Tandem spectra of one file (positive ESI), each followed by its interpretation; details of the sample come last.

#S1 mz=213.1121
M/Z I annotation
99.0471 15.6
107.0497 12.3 C7H7O+
151.0378 14.7 C8H7O3+
153.0534 12.6 C8H9O3+
163.0731 43.6
167.0698 100.0 C9H11O3+
169.0809 11.7
184.0890 14.1
195.1008 36.6 C11H15O3+
213.1120 49.9 precursor
Composition C11H17O4+; not identified further. Eluted at 144 s.
Possible structures for C11H16O4 [M+H]+ (probability): 4-(3-hydroxypropyl)-2,6-dimethoxyphenol, COc1cc(CCCO)cc(OC)c1O (0.15); 4-(2-hydroxypropyl)-2,5-dimethoxyphenol, COc1cc(CC(C)O)c(OC)cc1O (0.04); 2-(2-hydroxypropyl)-4,5-dimethoxyphenol, COc1cc(O)c(CC(C)O)cc1OC (0.04); 2-(3-hydroxypropyl)-3,5-dimethoxyphenol, COc1cc(O)c(CCCO)c(OC)c1 (0.04); none of these (0.73)

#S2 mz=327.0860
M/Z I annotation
123.0394 15.9
147.0428 37.6 C9H7O2+
175.0383 100.0 C10H7O3+
177.0567 12.3
189.0546 10.8 C11H9O3+
205.0522 9.6
230.0607 11.9
325.1273 18.2
325.1659 17.8
327.0865 87.9 precursor
Composition C18H15O6+; not identified further. Eluted at 146 s.

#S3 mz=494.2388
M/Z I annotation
107.0483 74.2 C7H7O+
133.0648 88.1 C9H9O+
151.0378 39.6 C8H7O3+
165.0903 48.1 C10H13O2+
258.0824 40.4 C7H16NO9+
297.1480 94.6 C19H21O3+
298.1516 28.1
315.1573 100.0 C19H23O4+
316.1581 28.1
395.1089 18.1
Composition C25H36NO9+; not identified further. Eluted at 183 s.

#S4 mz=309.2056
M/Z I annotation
125.0966 12.2 C8H13O+
165.0901 43.9 C10H13O2+
177.1279 12.2 C12H17O+
179.1073 12.6 C11H15O2+
193.1209 21.9
291.1942 100.0 C18H27O3+
291.2395 11.0
292.1935 20.7
307.1642 16.4
307.2270 16.4
Composition C18H29O4+; not identified further. Eluted at 337 s.

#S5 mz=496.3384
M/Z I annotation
124.9963 8.8
147.1121 4.3
184.0729 100.0 C5H15NO4P+
185.0770 5.2
309.2482 4.6
493.3038 7.9
493.3300 8.4
493.3802 12.2
494.3304 7.5
496.3394 52.3 precursor
Composition C24H51NO7P+; not identified further. Class: Glycerophospholipids. Eluted at 358 s.

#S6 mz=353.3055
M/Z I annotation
81.0663 10.1
109.0942 14.0
125.0935 16.1
137.1330 9.4 C10H17+
317.2879 15.3
335.2937 100.0 C22H39O2+
336.3003 14.9
351.2136 11.9
351.2858 9.8
353.3028 70.6 precursor
Composition C22H41O3+; not identified further. Eluted at 375 s.

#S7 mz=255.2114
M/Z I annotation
111.0857 5.9
131.0828 11.6
154.1228 6.1
159.1163 5.8 C12H15+
173.1324 100.0 C13H17+
174.1344 16.9
185.1315 32.6 C14H17+
211.1096 10.8
232.1470 5.9
240.1633 7.9
Composition C19H27+; not identified further. Possibly formed in the source. Eluted at 377 s.

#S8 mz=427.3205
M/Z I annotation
187.1124 1.8 C13H15O+
243.1761 5.2
273.2232 5.1
381.3138 31.4 C27H41O+
382.3182 9.6
383.3291 2.1 C27H43O+
391.3532 1.8
425.3065 3.1
425.3373 5.7
427.3204 100.0 precursor
Composition C28H43O3+; not identified further. Eluted at 420 s.

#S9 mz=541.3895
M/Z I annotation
135.1162 12.6 C10H15+
285.2112 9.3
423.3607 100.0 C30H47O+
424.3625 47.3
503.3494 22.8
504.3789 9.3
539.3281 9.3
539.3694 15.2
539.4041 20.0
541.3874 58.2 precursor
Composition C34H53O5+; not identified further. Class: Prenol lipids. Eluted at 466 s.
